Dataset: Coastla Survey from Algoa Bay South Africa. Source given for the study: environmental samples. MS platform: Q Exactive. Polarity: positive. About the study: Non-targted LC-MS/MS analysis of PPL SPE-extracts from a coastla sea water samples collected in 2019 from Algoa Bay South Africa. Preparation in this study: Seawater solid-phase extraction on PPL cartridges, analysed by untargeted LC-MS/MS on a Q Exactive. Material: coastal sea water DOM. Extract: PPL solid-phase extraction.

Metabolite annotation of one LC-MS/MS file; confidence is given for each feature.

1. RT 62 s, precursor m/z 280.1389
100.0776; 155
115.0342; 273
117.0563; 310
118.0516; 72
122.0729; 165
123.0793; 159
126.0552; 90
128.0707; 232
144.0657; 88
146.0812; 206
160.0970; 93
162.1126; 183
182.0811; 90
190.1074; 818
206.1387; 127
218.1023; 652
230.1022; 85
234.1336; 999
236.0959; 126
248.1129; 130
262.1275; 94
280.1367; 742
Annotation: Unknown.

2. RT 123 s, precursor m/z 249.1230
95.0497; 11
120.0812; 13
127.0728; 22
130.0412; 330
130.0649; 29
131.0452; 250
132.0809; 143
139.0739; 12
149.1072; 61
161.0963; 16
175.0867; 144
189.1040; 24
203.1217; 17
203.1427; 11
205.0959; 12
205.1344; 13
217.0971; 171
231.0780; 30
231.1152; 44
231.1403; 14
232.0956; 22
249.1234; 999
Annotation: Likely formula C13H16N2O3 ([M+H]+, ion C13H17N2O3+). Confidence 0.72.
Annotated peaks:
- m/z 130.0412 C9H6O+•
- m/z 130.0649 C9H8N+
- m/z 131.0452 C4H7N2O3+
- m/z 132.0809 C9H10N+
- m/z 149.1072 C9H13N2+
- m/z 161.0963 C11H13O+
- m/z 175.0867 C10H11N2O+
- m/z 217.0971 C12H13N2O2+
- m/z 249.1234 C13H17N2O3+ precursor
